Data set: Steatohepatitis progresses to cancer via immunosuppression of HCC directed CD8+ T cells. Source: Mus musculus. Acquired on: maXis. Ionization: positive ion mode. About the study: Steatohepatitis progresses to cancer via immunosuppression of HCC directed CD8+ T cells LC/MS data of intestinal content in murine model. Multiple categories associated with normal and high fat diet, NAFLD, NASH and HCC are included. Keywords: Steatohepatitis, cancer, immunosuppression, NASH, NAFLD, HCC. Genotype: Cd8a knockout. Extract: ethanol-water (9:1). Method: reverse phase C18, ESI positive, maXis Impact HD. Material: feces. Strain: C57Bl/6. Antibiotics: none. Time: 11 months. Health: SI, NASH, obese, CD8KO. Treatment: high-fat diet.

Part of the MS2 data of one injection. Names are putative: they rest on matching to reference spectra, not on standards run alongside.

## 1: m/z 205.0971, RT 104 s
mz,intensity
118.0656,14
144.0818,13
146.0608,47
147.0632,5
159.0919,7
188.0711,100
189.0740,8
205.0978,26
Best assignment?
C11H12N2O2, seen as [M+H]+. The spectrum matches Tryptophan, NC(Cc1c[nH]c2ccccc12)C(=O)O (MSI level 2). The isomer O=C(O)CNCc1c[nH]c2ccccc12 fits about as well. Belongs to Indoles and derivatives.
Assigned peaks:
m/z 118.0656 C8H8N+ (C3H5NO2 lost)
m/z 144.0818 C10H10N+ (CH3NO2 lost)
m/z 146.0608 C9H8NO+ (C2H5NO lost)
m/z 159.0919 C10H11N2+ (CH2O2 lost)
m/z 188.0711 C11H10NO2+ (NH3 lost)
m/z 205.0978 C11H13N2O2+ (precursor)

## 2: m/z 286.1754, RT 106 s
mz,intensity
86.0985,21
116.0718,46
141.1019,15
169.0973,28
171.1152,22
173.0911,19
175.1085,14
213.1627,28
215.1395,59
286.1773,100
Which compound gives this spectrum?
Ion C13H24N3O4+, likely [M+H]+ of C13H23N3O4; structure open. Estimated probability 0.90.
Assigned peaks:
m/z 116.0718 C5H10NO2+
m/z 141.1019 C7H13N2O+
m/z 169.0973 C8H13N2O2+
m/z 175.1085 C7H15N2O3+
m/z 215.1395 C10H19N2O3+ (C3H5NO lost)
m/z 286.1773 C13H24N3O4+ (precursor)

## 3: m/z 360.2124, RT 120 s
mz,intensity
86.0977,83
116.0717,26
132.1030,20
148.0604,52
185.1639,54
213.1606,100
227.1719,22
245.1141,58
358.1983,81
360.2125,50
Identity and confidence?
Ion C16H30N3O6+, likely [M+H]+ of C16H29N3O6; structure open. Estimated probability 0.93.
Assigned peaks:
m/z 86.0977 C5H12N+
m/z 116.0717 C5H10NO2+
m/z 132.1030 C6H14NO2+
m/z 148.0604 C5H10NO4+
m/z 213.1606 C11H21N2O2+
m/z 245.1141 C10H17N2O5+
m/z 360.2125 C16H30N3O6+ (precursor)

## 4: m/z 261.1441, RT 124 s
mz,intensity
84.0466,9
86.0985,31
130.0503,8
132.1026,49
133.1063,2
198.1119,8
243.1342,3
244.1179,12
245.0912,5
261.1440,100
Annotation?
Neutral formula C11H20N2O5 ([M+H]+); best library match gamma-Glutamylleucine, SMILES NC(CCC(=O)NC(CC(C)C)C(=O)O)C(=O)O. Stereochemistry is not determined.
Assigned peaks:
m/z 130.0503 C5H8NO3+
m/z 132.1026 C6H14NO2+
m/z 243.1342 C11H19N2O4+ (H2O lost)
m/z 244.1179 C11H18NO5+ (NH3 lost)
m/z 261.1440 C11H21N2O5+ (precursor)

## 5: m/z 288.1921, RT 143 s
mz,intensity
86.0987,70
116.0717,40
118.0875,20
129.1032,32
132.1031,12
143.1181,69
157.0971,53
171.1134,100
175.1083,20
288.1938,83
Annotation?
Ion C13H26N3O4+, likely [M+H]+ of C13H25N3O4; structure open. Estimated probability 0.98.
Assigned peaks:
m/z 116.0717 C5H10NO2+
m/z 118.0875 C5H12NO2+
m/z 129.1032 C6H13N2O+
m/z 132.1031 C6H14NO2+
m/z 143.1181 C7H15N2O+
m/z 157.0971 C7H13N2O2+
m/z 171.1134 C8H15N2O2+
m/z 175.1083 C7H15N2O3+
m/z 288.1938 C13H26N3O4+ (precursor)
Possible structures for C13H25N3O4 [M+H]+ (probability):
Gly-Ile-Val, CCC(C)C(NC(=O)CN)C(=O)NC(C(=O)O)C(C)C: 17%
Gly-Leu-Val, CC(C)CC(NC(=O)CN)C(=O)NC(C(=O)O)C(C)C: 9%
Gly-Val-Ile, CCC(C)C(NC(=O)C(NC(=O)CN)C(C)C)C(=O)O: 3%
not listed: 71%

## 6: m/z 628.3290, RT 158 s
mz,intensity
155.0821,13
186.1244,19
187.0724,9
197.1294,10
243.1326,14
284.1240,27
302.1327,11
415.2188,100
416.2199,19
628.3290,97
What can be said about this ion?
Ion C27H46N7O10+, likely [M+H]+ of C27H45N7O10; structure open. Estimated probability 0.96.
Assigned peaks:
m/z 155.0821 C7H11N2O2+
m/z 186.1244 C8H16N3O2+
m/z 197.1294 C10H17N2O2+
m/z 243.1326 C9H17N5O3+•
m/z 302.1327 C7H20N5O8+
Possible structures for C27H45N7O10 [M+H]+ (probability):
CCC(C)C(NC(=O)C(CCC(=O)O)NC(=O)CNC(=O)C1CCCN1C(=O)C(NC(=O)C(N)CC(N)=O)C(C)C)C(=O)O (in silico): 8%
CC(C)CC(NC(=O)C(CCC(=O)O)NC(=O)CNC(=O)C1CCCN1C(=O)C(NC(=O)C(N)CC(N)=O)C(C)C)C(=O)O (in silico): 3%
not listed: 89%

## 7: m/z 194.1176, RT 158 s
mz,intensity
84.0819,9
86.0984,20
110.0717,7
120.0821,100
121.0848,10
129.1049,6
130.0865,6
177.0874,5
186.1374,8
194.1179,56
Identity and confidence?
Ion C11H16NO2+, likely [M+H]+ of C11H15NO2; structure open. Class: Carboxylic acids and derivatives. Estimated probability 0.97.
Assigned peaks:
m/z 84.0819 C5H10N+
m/z 120.0821 C8H10N+ (C3H6O2 lost)
m/z 130.0865 C6H12NO2+ (C5H4 lost)
m/z 194.1179 C11H16NO2+ (precursor)
Possible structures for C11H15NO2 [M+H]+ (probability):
Ethyl L-phenylalanate, CCOC(=O)C(N)Cc1ccccc1: 39%
not listed: 61%

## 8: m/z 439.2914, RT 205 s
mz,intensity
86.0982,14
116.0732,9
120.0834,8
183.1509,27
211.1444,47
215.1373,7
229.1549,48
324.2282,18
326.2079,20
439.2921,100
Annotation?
Ion C22H39N4O5+, likely [M+H]+ of C22H38N4O5; structure open. Class: Polypeptides. Estimated probability 0.96.
Assigned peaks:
m/z 183.1509 C10H19N2O+
m/z 211.1444 C11H19N2O2+
m/z 229.1549 C11H21N2O3+
m/z 324.2282 C17H30N3O3+
m/z 326.2079 C16H28N3O4+
m/z 439.2921 C22H39N4O5+ (precursor)
Possible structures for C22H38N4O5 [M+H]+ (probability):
CCC(C)C(N)C(=O)N1CCCC1C(=O)NC(CC(C)C)C(=O)N1CCCC1C(=O)O (in silico): 7%
CC(C)CC(N)C(=O)N1CCCC1C(=O)NC(CC(C)C)C(=O)N1CCCC1C(=O)O (in silico): 6%
CCC(C)C(NC(=O)C1CCCN1C(=O)C(N)CC(C)C)C(=O)N1CCCC1C(=O)O (in silico): 4%
not listed: 83%

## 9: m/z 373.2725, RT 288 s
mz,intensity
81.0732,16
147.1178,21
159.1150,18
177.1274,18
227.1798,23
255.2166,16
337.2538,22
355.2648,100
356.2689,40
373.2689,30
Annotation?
Ion formula C24H37O3+; adduct and structure open. Class: Steroids and steroid derivatives. Estimated probability 0.96.
Assigned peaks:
m/z 147.1178 C11H15+
m/z 177.1274 C12H17O+
m/z 227.1798 C17H23+
m/z 337.2538 C24H33O+ (2 H2O lost)
m/z 355.2648 C24H35O2+ (H2O lost)

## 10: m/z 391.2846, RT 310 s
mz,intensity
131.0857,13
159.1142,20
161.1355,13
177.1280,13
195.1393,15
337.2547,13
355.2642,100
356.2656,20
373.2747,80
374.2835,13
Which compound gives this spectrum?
Ion formula C24H39O4+; adduct and structure open. Estimated probability 1.00.
Assigned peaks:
m/z 131.0857 C10H11+
m/z 177.1280 C12H17O+
m/z 195.1393 C12H19O2+
m/z 337.2547 C24H33O+ (3 H2O lost)
m/z 355.2642 C24H35O2+ (2 H2O lost)
m/z 373.2747 C24H37O3+ (H2O lost)
m/z 374.2835 C24H38O3+•

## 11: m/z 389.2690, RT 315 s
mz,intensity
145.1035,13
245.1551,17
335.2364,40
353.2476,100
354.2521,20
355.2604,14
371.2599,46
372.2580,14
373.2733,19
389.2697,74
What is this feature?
Ion formula C24H37O4+; adduct and structure open. Class: Steroids and steroid derivatives. Estimated probability 1.00.
Assigned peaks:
m/z 245.1551 C16H21O2+
m/z 335.2364 C24H31O+ (3 H2O lost)
m/z 353.2476 C24H33O2+ (2 H2O lost)
m/z 371.2599 C24H35O3+ (H2O lost)
m/z 389.2697 C24H37O4+ (precursor)

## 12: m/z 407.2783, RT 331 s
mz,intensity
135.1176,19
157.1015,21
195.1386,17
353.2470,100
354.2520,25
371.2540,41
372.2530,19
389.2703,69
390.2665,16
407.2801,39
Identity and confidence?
Ion formula C24H39O5+; adduct and structure open. Estimated probability 0.99.
Assigned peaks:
m/z 135.1176 C10H15+
m/z 157.1015 C12H13+
m/z 195.1386 C12H19O2+
m/z 353.2470 C24H33O2+ (3 H2O lost)
m/z 389.2703 C24H37O4+ (H2O lost)
m/z 407.2801 C24H39O5+ (precursor)

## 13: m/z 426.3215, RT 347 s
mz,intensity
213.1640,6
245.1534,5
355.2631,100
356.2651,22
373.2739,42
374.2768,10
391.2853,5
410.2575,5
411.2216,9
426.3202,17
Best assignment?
C24H40O5, seen as [M+NH4]+. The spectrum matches cholic acid, CC(CCC(=O)O)C1CCC2C3C(O)CC4CC(O)CCC4(C)C3CC(O)C12C (MSI level 2).
Assigned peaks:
m/z 213.1640 C16H21+
m/z 355.2631 C24H35O2+ (H9NO3 lost)
m/z 373.2739 C24H37O3+ (2 H2O + NH3 lost)
m/z 391.2853 C24H39O4+ (H2O + NH3 lost)
m/z 426.3202 C24H44NO5+ (precursor)

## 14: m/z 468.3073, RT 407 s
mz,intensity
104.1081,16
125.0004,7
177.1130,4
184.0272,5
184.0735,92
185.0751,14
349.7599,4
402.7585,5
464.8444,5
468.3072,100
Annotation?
lysophosphatidylcholine; LPC 14:0; C22H46NO7P; [M+H]+.
Assigned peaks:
m/z 104.1081 C5H14NO+
m/z 125.0004 C2H6O4P+
m/z 177.1130 C8H17O4+
m/z 184.0735 C5H15NO4P+
m/z 468.3072 C22H47NO7P+ (precursor)

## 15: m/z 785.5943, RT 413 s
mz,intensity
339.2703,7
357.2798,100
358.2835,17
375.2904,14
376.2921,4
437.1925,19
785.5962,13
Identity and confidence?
Ion formula C48H81O8+; adduct and structure open. Estimated probability 0.98.
Assigned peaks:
m/z 339.2703 C24H35O+
m/z 357.2798 C24H37O2+
m/z 375.2904 C24H39O3+
m/z 785.5962 C48H81O8+ (precursor)

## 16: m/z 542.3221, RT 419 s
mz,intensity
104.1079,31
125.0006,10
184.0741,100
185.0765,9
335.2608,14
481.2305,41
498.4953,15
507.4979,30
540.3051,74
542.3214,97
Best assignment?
[M+H]+ of LPC 20:5, C28H48NO7P (rule-based lipid annotation).
Assigned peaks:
m/z 104.1079 C5H14NO+
m/z 125.0006 C2H6O4P+
m/z 184.0741 C5H15NO4P+
m/z 335.2608 C21H35O3+
m/z 542.3214 C28H49NO7P+ (precursor)

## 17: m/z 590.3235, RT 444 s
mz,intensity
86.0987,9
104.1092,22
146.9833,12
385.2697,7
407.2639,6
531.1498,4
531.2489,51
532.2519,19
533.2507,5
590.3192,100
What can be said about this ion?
Unknown.

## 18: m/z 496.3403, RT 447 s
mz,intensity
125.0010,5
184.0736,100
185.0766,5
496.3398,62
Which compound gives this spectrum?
Ion formula C24H51NO7P+; adduct and structure open. Class: Glycerophospholipids. Estimated probability 0.99.
Assigned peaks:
m/z 125.0010 C2H6O4P+
m/z 184.0736 C5H15NO4P+
m/z 496.3398 C24H51NO7P+ (precursor)

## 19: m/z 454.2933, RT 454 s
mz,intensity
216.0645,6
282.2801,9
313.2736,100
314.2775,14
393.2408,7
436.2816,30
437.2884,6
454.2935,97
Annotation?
Level 3: LPE 16:0 | C21H44NO7P | [M+H]+.
Assigned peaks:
m/z 216.0645 C5H15NO6P+
m/z 282.2801 C18H36NO+
m/z 313.2736 C19H37O3+
m/z 393.2408 C19H38O6P+ (C2H7NO lost)
m/z 436.2816 C21H43NO6P+ (H2O lost)
m/z 454.2935 C21H45NO7P+ (precursor)

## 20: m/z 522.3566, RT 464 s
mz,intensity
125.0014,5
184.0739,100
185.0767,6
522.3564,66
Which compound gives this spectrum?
Ion formula C26H53NO7P+; adduct and structure open. Class: Glycerophospholipids. Estimated probability 1.00.
Assigned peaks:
m/z 184.0739 C5H15NO4P+
m/z 522.3564 C26H53NO7P+ (precursor)

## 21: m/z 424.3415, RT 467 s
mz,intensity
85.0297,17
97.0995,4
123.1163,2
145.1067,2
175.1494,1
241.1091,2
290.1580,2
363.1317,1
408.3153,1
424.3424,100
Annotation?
Ion formula C25H46NO4+; adduct and structure open. Class: Fatty Acyls. Estimated probability 0.95.
Assigned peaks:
m/z 85.0297 C4H5O2+
m/z 123.1163 C9H15+
m/z 175.1494 C13H19+
m/z 424.3424 C25H46NO4+ (precursor)

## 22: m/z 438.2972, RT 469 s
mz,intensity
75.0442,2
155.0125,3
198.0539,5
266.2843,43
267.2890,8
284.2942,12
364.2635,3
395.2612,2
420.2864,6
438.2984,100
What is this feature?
Ion C21H45NO6P+, likely [M+H]+ of C21H44NO6P; structure open. Class: Glycerophospholipids. Estimated probability 0.93.
Assigned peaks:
m/z 75.0442 C3H7O2+
m/z 198.0539 C5H13NO5P+
m/z 266.2843 C18H36N+
m/z 364.2635 C18H39NO4P+ (C3H6O2 lost)
m/z 438.2984 C21H45NO6P+ (precursor)

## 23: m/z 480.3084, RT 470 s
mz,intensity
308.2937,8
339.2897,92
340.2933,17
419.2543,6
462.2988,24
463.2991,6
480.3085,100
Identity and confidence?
[M+H]+ of LPE 18:1, C23H46NO7P (rule-based lipid annotation).
Assigned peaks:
m/z 339.2897 C21H39O3+
m/z 462.2988 C23H45NO6P+ (H2O lost)
m/z 480.3085 C23H47NO7P+ (precursor)

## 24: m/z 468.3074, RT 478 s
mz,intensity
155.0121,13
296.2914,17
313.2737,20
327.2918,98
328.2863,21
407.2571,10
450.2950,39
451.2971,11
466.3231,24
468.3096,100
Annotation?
Fragments are those of a lysophosphatidylethanolamine. Mass fits LPE 17:0, C22H46NO7P, as [M+H]+.
Assigned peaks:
m/z 313.2737 C19H37O3+
m/z 327.2918 C20H39O3+
m/z 328.2863 C19H38NO3+
m/z 407.2571 C20H40O6P+ (C2H7NO lost)
m/z 468.3096 C22H47NO7P+ (precursor)

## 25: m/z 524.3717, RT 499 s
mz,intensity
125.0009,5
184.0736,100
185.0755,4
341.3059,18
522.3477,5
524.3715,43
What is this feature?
Ion formula C26H55NO7P+; adduct and structure open. Class: Glycerophospholipids. Estimated probability 1.00.
Assigned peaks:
m/z 125.0009 C2H6O4P+
m/z 184.0736 C5H15NO4P+
m/z 341.3059 C21H41O3+
m/z 524.3715 C26H55NO7P+ (precursor)

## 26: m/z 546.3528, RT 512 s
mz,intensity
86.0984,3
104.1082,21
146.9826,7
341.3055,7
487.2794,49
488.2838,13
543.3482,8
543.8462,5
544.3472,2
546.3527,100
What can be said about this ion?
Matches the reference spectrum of LPC 18:0: C26H54NO7P, ion [M+Na]+.
Assigned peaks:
m/z 104.1082 C5H14NO+
m/z 146.9826 C2H5NaO4P+
m/z 341.3055 C21H41O3+
m/z 487.2794 C23H45NaO7P+ (C3H9N lost)

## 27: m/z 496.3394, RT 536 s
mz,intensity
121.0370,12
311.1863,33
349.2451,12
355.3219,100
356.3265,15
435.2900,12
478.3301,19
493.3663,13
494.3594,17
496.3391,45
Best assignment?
Ion formula C24H51NO7P+; adduct and structure open. Class: Glycerophospholipids. Estimated probability 0.98.
Assigned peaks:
m/z 355.3219 C22H43O3+
m/z 435.2900 C22H44O6P+ (C2H7NO lost)
m/z 478.3301 C24H49NO6P+ (H2O lost)
m/z 496.3391 C24H51NO7P+ (precursor)

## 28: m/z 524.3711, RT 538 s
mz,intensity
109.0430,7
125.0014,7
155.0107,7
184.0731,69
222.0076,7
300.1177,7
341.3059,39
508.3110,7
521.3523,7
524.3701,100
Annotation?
[M+H]+ of LPC 18:0, C26H54NO7P (rule-based lipid annotation).
Assigned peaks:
m/z 155.0107 C3H8O5P+
m/z 184.0731 C5H15NO4P+
m/z 341.3059 C21H41O3+
m/z 524.3701 C26H55NO7P+ (precursor)

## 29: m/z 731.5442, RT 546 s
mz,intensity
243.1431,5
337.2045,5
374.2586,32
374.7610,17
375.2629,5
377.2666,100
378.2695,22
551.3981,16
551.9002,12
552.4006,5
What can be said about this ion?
Ion formula C42H76NaO8+; adduct and structure open. Estimated probability 0.99.
Assigned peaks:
m/z 377.2666 C21H38NaO4+
m/z 551.3981 C32H55O7+

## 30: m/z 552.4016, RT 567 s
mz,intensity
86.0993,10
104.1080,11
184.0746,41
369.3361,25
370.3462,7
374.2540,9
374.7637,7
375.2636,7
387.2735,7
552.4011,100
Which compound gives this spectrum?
lysophosphatidylcholine; LPC 20:0; C28H58NO7P; [M+H]+. The spectrum gives chain length, not branching or attachment site.
Assigned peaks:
m/z 104.1080 C5H14NO+
m/z 184.0746 C5H15NO4P+
m/z 369.3361 C23H45O3+
m/z 552.4011 C28H59NO7P+ (precursor)

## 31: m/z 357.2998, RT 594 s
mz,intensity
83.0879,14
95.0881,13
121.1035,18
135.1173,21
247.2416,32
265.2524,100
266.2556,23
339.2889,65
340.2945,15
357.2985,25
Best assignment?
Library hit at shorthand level: MG 18:1 | C21H40O4 | [M+H]+. (monoacylglycerol).
Assigned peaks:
m/z 135.1173 C10H15+
m/z 247.2416 C18H31+
m/z 265.2524 C18H33O+ (C3H8O3 lost)
m/z 339.2889 C21H39O3+ (H2O lost)
m/z 357.2985 C21H41O4+ (precursor)

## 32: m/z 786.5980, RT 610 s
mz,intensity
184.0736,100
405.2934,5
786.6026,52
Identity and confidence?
PC 36:2, C44H84NO8P, [M+H]+; phosphatidylcholine by its class-specific fragments.
Assigned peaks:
m/z 184.0736 C5H15NO4P+
m/z 786.6026 C44H85NO8P+ (precursor)

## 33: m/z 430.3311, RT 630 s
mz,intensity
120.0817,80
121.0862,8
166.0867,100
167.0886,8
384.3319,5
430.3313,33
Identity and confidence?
Ion C27H44NO3+, likely [M+H]+ of C27H43NO3; structure open. Class: Carboxylic acids and derivatives. Estimated probability 0.97.
Assigned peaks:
m/z 120.0817 C8H10N+
m/z 166.0867 C9H12NO2+
m/z 430.3313 C27H44NO3+ (precursor)

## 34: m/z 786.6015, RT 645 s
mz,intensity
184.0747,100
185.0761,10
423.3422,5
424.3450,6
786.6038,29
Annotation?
Lipid: PC 36:2 (C44H84NO8P, [M+H]+).
Assigned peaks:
m/z 184.0747 C5H15NO4P+
m/z 424.3450 C25H46NO4+
m/z 786.6038 C44H85NO8P+ (precursor)

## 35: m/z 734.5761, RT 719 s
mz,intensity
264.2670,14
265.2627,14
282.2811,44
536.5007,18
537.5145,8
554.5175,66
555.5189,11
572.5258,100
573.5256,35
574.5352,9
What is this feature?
Ion C40H80NO10+, likely [M+H]+ of C40H79NO10; structure open. Estimated probability 0.95.
Assigned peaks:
m/z 282.2811 C18H36NO+
m/z 554.5175 C34H68NO4+
m/z 572.5258 C34H70NO5+
m/z 573.5256 C38H69O3+

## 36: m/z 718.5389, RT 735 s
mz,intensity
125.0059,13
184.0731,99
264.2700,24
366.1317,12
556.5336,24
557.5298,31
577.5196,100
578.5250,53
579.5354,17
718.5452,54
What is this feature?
Ion formula C39H77NO8P+; adduct and structure open. Class: Glycerophospholipids. Estimated probability 0.99.
Assigned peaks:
m/z 184.0731 C5H15NO4P+
m/z 264.2700 C18H34N+
m/z 366.1317 C14H25NO8P+
m/z 556.5336 C34H70NO4+
m/z 557.5298 C38H69O2+
m/z 577.5196 C37H69O4+
m/z 579.5354 C37H71O4+
m/z 718.5452 C39H77NO8P+ (precursor)

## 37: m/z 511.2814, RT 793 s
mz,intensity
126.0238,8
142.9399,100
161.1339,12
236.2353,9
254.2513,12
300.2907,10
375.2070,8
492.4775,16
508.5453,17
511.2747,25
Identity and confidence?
No annotation.

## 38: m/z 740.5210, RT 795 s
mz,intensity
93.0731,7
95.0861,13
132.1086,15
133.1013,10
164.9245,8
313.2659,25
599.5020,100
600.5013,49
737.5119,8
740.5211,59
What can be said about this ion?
Lipid: PE 36:4 (C41H74NO8P, [M+H]+).
Assigned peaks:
m/z 95.0861 C7H11+
m/z 133.1013 C10H13+
m/z 600.5013 C38H66NO4+
m/z 740.5211 C41H75NO8P+ (precursor)

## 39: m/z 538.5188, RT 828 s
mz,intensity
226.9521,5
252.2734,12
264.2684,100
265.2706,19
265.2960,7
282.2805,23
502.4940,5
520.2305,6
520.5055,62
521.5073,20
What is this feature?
Cer 18:1;O2/16:0, C34H67NO3, [M+H]+; ceramide by its class-specific fragments.
Assigned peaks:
m/z 264.2684 C18H34N+
m/z 282.2805 C18H36NO+

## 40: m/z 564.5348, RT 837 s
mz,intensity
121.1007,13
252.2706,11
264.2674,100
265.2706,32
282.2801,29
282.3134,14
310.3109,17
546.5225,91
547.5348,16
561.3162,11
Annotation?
ceramide; Cer 18:1;O2/18:1; C36H69NO3; [M+H]+.
Assigned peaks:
m/z 121.1007 C9H13+
m/z 252.2706 C17H34N+
m/z 282.2801 C18H36NO+
m/z 310.3109 C20H40NO+
